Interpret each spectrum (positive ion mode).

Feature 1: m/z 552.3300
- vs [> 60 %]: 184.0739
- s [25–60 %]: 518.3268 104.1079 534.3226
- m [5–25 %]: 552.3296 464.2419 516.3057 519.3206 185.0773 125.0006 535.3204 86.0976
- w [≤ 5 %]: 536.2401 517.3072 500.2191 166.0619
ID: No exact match. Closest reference: LPC 18:2 ([M+H]+ 520.3398), shifted by +31.9898 (+O2). Formula C26H50NO9P, [M+H]+. Treat the relationship as a lead only. tR 7.1 min.
Peak formulas, by exact mass: 552.3296 C26H51NO9P+ (precursor); 534.3226 C26H49NO8P+; 184.0739 C5H15NO4P+; 125.0006 C2H6O4P+; 104.1079 C5H14NO+; 86.0976 C5H12N+

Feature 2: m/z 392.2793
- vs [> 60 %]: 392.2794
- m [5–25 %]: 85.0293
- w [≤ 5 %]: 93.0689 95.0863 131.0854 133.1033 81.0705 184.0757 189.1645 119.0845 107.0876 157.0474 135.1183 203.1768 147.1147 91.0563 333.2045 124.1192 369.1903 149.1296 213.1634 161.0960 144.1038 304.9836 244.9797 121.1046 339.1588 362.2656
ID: Ion formula C23H38NO4+; adduct and structure open. (p = 0.99). tR 7.2 min.
Peak formulas, by exact mass: 392.2794 C23H38NO4+ (precursor); 189.1645 C14H21+; 184.0757 C12H10NO+; 135.1183 C10H15+; 131.0854 C10H11+; 95.0863 C7H11+; 85.0293 C4H5O2+; 81.0705 C6H9+

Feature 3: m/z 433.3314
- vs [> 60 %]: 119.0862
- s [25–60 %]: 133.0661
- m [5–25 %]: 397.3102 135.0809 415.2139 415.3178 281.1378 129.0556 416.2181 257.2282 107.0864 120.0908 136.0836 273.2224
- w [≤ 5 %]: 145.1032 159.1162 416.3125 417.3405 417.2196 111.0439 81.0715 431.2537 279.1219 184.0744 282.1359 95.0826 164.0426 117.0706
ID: Ion formula C27H45O4+; adduct and structure open. (p = 0.99). tR 7.4 min.
Chance of each structure for C27H44O4 [M+H]+: 2,22-dideoxyecdysone, CC(CCCC(C)(C)O)C1CCC2(O)C3=CC(=O)C4CC(O)CCC4(C)C3CCC12C (0.14); CC(C)CCCC(C)C1CCC2(O)C3=CC(=O)C4(O)CC(O)CCC4(C)C3CCC12C (0.09); CC(C)CCCC(C)C1CCC2(O)C3=CC(=O)C4CC(O)C(O)CC4(C)C3CCC12C (0.06); something else (0.71)
Peak formulas, by exact mass: 397.3102 C27H41O2+; 273.2224 C19H29O+; 257.2282 C19H29+; 135.0809 C9H11O+; 133.0661 C9H9O+; 129.0556 C6H9O3+; 119.0862 C9H11+; 111.0439 C6H7O2+; 107.0864 C8H11+

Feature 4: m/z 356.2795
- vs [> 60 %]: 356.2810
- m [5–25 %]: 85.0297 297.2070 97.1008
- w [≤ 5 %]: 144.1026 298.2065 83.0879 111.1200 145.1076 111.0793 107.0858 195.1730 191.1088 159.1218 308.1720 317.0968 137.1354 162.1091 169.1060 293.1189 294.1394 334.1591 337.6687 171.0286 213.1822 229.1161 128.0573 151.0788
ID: [M+H]+ of CAR 13:1, C20H37NO4 (rule-based lipid annotation). The chain is known only by its carbons and double bonds. tR 7.2 min.
Peak formulas, by exact mass: 356.2810 C20H38NO4+ (precursor); 297.2070 C17H29O4+; 191.1088 C12H15O2+; 144.1026 C7H14NO2+; 107.0858 C8H11+; 97.1008 C7H13+; 85.0297 C4H5O2+

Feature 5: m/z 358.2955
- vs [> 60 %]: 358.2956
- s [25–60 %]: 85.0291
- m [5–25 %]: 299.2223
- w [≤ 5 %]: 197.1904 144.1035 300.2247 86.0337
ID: Level 3: CAR 13:0 | C20H39NO4 | [M+H]+. tR 7.5 min.
Peak formulas, by exact mass: 358.2956 C20H40NO4+ (precursor); 299.2223 C17H31O4+; 197.1904 C13H25O+; 144.1035 C7H14NO2+; 85.0291 C4H5O2+

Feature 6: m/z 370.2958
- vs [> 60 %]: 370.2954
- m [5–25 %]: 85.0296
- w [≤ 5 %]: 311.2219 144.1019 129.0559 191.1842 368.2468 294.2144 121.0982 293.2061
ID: [M+H]+ of CAR 14:1, C21H39NO4 (rule-based lipid annotation). tR 7.6 min.
Peak formulas, by exact mass: 370.2954 C21H40NO4+ (precursor); 311.2219 C18H31O4+; 144.1019 C7H14NO2+; 129.0559 C6H9O3+; 85.0296 C4H5O2+

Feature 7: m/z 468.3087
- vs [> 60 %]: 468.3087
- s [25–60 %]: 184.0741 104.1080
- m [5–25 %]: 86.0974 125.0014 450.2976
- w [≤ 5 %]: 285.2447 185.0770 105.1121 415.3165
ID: lysophosphatidylcholine; LPC 14:0; C22H46NO7P; [M+H]+. tR 7.6 min.
Peak formulas, by exact mass: 468.3087 C22H47NO7P+ (precursor); 285.2447 C17H33O3+; 184.0741 C5H15NO4P+; 125.0014 C2H6O4P+; 104.1080 C5H14NO+; 86.0974 C5H12N+

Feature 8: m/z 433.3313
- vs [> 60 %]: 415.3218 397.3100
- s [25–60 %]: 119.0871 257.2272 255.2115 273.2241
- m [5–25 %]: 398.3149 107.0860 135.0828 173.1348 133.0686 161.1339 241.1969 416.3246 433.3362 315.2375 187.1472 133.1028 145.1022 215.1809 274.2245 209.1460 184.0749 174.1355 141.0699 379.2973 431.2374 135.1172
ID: Ion formula C27H45O4+; adduct and structure open. Likely class: Steroids and steroid derivatives. (p = 1.00). tR 7.4 min.
Peak formulas, by exact mass: 433.3362 C27H45O4+ (precursor); 415.3218 C27H43O3+; 273.2241 C19H29O+; 257.2272 C19H29+; 255.2115 C19H27+; 241.1969 C18H25+; 215.1809 C16H23+; 184.0749 C9H12O4+•; 161.1339 C12H17+; 145.1022 C11H13+; 141.0699 C11H9+; 135.1172 C10H15+; 133.1028 C10H13+; 119.0871 C9H11+; 107.0860 C8H11+

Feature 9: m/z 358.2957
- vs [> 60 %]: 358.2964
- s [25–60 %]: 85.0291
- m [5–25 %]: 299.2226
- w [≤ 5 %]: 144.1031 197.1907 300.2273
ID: CAR 13:0, C20H39NO4, [M+H]+; acylcarnitine by its class-specific fragments. tR 7.5 min.
Peak formulas, by exact mass: 358.2964 C20H40NO4+ (precursor); 299.2226 C17H31O4+; 144.1031 C7H14NO2+; 85.0291 C4H5O2+

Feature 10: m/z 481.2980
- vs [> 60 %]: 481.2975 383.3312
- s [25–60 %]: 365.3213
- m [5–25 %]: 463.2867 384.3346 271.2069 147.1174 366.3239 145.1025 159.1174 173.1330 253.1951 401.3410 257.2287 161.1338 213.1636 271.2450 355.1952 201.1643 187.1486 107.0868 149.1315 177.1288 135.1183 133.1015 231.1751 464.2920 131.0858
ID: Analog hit: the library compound | CC(CCC(CCO)OS(=O)(=O)O)C1CCC2C3C(O)CC4CC(O)CCC4(C)C3CC(O)C12C | [M+H-2H2O]+ | delta -1.9793 | +CH2 -O. That gives C27H45O5S+. The formula is firmer than the structure. tR 7.0 min.
Peak formulas, by exact mass: 481.2975 C27H45O5S+ (precursor); 383.3312 C27H43O+; 271.2450 C20H31+; 271.2069 C19H27O+; 257.2287 C19H29+; 231.1751 C16H23O+; 201.1643 C15H21+; 187.1486 C14H19+; 173.1330 C13H17+; 161.1338 C12H17+; 159.1174 C12H15+; 147.1174 C11H15+; 145.1025 C11H13+; 135.1183 C10H15+; 133.1015 C10H13+; 107.0868 C8H11+

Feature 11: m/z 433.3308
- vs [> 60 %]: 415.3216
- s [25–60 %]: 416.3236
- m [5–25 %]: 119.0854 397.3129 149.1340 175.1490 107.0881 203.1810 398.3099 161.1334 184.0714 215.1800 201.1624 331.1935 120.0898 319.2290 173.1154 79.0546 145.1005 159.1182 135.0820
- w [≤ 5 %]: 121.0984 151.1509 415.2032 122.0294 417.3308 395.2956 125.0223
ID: Ion formula C27H45O4+; adduct and structure open. (p = 0.98). tR 7.6 min.
Peak formulas, by exact mass: 415.3216 C27H43O3+; 397.3129 C27H41O2+; 319.2290 C20H31O3+; 215.1800 C16H23+; 203.1810 C15H23+; 175.1490 C13H19+; 161.1334 C12H17+; 159.1182 C12H15+; 149.1340 C11H17+; 135.0820 C9H11O+; 119.0854 C9H11+; 79.0546 C6H7+

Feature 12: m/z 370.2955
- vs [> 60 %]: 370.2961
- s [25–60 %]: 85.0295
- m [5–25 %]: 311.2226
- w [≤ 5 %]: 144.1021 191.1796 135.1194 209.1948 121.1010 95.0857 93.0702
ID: [M+H]+ of CAR 14:1, C21H39NO4 (rule-based lipid annotation). The chain is known only by its carbons and double bonds. tR 7.6 min.
Peak formulas, by exact mass: 370.2961 C21H40NO4+ (precursor); 311.2226 C18H31O4+; 191.1796 C14H23+; 144.1021 C7H14NO2+; 121.1010 C9H13+; 85.0295 C4H5O2+

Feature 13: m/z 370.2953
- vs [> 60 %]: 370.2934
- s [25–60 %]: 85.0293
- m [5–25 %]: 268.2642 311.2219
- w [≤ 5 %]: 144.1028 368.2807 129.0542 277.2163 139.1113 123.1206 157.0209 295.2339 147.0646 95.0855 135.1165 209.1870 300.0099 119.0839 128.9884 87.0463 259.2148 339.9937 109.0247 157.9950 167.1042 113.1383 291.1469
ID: Level 3: CAR 14:1 | C21H39NO4 | [M+H]+. tR 7.5 min.
Peak formulas, by exact mass: 370.2934 C21H40NO4+ (precursor); 311.2219 C18H31O4+; 277.2163 C18H29O2+; 268.2642 C17H34NO+; 144.1028 C7H14NO2+; 95.0855 C7H11+; 85.0293 C4H5O2+

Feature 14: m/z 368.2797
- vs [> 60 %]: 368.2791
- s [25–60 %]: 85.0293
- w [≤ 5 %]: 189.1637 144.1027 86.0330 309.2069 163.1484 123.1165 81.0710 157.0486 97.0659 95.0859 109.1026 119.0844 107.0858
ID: Lipid: CAR 14:2 (C21H37NO4, [M+H]+). tR 7.2 min.
Peak formulas, by exact mass: 368.2791 C21H38NO4+ (precursor); 309.2069 C18H29O4+; 163.1484 C12H19+; 144.1027 C7H14NO2+; 85.0293 C4H5O2+; 81.0710 C6H9+

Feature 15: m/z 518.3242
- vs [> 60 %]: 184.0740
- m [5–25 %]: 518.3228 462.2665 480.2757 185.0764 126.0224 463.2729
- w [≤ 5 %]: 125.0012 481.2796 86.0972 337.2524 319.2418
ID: Lipid: LPC 18:3 (C26H48NO7P, [M+H]+). Double-bond position and branching are not determined. tR 7.6 min.
Peak formulas, by exact mass: 518.3228 C26H49NO7P+ (precursor); 462.2665 C22H41NO7P+; 184.0740 C5H15NO4P+; 125.0012 C2H6O4P+

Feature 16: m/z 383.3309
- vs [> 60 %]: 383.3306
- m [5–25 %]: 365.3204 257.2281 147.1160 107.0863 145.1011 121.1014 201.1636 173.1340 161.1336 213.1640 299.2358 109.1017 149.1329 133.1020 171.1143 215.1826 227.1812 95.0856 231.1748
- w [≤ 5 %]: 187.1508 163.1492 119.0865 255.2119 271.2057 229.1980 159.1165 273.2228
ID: Ion formula C27H43O+; adduct and structure open. Likely class: Steroids and steroid derivatives. May be an in-source fragment. (p = 1.00). tR 7.0 min.
Peak formulas, by exact mass: 383.3306 C27H43O+ (precursor); 365.3204 C27H41+; 273.2228 C19H29O+; 271.2057 C19H27O+; 257.2281 C19H29+; 255.2119 C19H27+; 231.1748 C16H23O+; 227.1812 C17H23+; 213.1640 C16H21+; 173.1340 C13H17+; 163.1492 C12H19+; 161.1336 C12H17+; 149.1329 C11H17+; 145.1011 C11H13+; 133.1020 C10H13+; 121.1014 C9H13+; 119.0865 C9H11+; 109.1017 C8H13+; 107.0863 C8H11+; 95.0856 C7H11+

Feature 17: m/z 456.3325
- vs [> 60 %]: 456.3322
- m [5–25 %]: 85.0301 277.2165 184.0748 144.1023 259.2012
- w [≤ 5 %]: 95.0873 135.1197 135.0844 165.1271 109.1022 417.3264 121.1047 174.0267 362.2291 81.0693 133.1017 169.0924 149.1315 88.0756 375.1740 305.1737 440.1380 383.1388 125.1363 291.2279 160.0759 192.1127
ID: Level 3: CAR 18:2;O2 | C25H45NO6 | [M+H]+. Only the carbons, unsaturation and extra oxygens of the chain are known. tR 7.1 min.
Peak formulas, by exact mass: 277.2165 C18H29O2+; 184.0748 C9H12O4+•; 160.0759 C10H10NO+; 144.1023 C7H14NO2+; 133.1017 C10H13+; 109.1022 C8H13+; 88.0756 C4H10NO+

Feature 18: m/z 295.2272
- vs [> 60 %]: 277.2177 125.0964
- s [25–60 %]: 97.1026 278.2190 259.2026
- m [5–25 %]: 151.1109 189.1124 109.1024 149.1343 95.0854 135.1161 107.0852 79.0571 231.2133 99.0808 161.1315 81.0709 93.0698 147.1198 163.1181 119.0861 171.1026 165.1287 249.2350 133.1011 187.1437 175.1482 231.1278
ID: Ion formula C18H31O3+; adduct and structure open. (p = 1.00). tR 7.2 min.
Peak formulas, by exact mass: 277.2177 C18H29O2+; 231.2133 C17H27+; 175.1482 C13H19+; 171.1026 C9H15O3+; 165.1287 C11H17O+; 149.1343 C11H17+; 133.1011 C10H13+; 125.0964 C8H13O+; 119.0861 C9H11+; 109.1024 C8H13+; 107.0852 C8H11+; 99.0808 C6H11O+; 97.1026 C7H13+; 95.0854 C7H11+; 93.0698 C7H9+; 81.0709 C6H9+

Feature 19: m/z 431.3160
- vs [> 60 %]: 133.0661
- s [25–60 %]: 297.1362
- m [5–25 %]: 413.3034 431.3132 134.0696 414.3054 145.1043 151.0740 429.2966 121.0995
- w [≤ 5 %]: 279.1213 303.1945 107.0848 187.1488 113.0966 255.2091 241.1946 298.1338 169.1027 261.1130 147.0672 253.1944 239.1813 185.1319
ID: Ion formula C27H43O4+; adduct and structure open. (p = 0.93). tR 7.1 min.
Peak formulas, by exact mass: 431.3132 C27H43O4+ (precursor); 187.1488 C14H19+; 133.0661 C9H9O+; 113.0966 C7H13O+

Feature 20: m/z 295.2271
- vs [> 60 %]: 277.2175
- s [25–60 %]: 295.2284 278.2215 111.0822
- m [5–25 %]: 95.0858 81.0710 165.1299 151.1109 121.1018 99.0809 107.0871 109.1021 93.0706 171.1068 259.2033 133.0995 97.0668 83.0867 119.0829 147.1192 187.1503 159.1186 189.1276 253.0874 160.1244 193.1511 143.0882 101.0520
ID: Ion formula C18H31O3+; adduct and structure open. (p = 1.00). tR 7.5 min.
Peak formulas, by exact mass: 295.2284 C18H31O3+ (precursor); 277.2175 C18H29O2+; 159.1186 C12H15+; 121.1018 C9H13+; 109.1021 C8H13+; 107.0871 C8H11+; 99.0809 C6H11O+; 95.0858 C7H11+; 93.0706 C7H9+; 83.0867 C6H11+; 81.0710 C6H9+

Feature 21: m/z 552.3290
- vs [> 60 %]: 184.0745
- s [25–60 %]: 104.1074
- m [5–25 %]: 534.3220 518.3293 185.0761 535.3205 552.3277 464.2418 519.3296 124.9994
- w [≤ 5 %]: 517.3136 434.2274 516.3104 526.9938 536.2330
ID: Likely formula C26H50NO9P ([M+H]+, ion C26H51NO9P+). (p = 0.94). tR 7.0 min.
Peak formulas, by exact mass: 552.3277 C26H51NO9P+ (precursor); 534.3220 C26H49NO8P+; 464.2418 C21H39NO8P+; 184.0745 C5H15NO4P+; 104.1074 C5H14NO+

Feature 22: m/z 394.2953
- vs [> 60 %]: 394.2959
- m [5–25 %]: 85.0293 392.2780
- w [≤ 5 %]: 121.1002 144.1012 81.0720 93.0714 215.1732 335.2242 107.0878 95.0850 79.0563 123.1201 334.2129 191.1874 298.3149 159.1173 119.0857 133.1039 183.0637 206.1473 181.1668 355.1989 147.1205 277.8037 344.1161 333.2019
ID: Lipid: CAR 16:3 (C23H39NO4, [M+H]+). The chain is known only by its carbons and double bonds. tR 7.6 min.
Peak formulas, by exact mass: 394.2959 C23H40NO4+ (precursor); 335.2242 C20H31O4+; 159.1173 C12H15+; 119.0857 C9H11+; 85.0293 C4H5O2+

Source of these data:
Sample origin: Mus musculus
Mass spectrometer: maXis 4G
Preparation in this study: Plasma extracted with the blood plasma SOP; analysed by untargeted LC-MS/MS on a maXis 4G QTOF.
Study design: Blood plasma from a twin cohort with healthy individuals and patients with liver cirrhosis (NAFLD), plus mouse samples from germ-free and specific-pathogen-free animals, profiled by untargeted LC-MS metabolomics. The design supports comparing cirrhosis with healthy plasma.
Group: germ-free mouse
Title: Nobel twin study blood plasma
Accession: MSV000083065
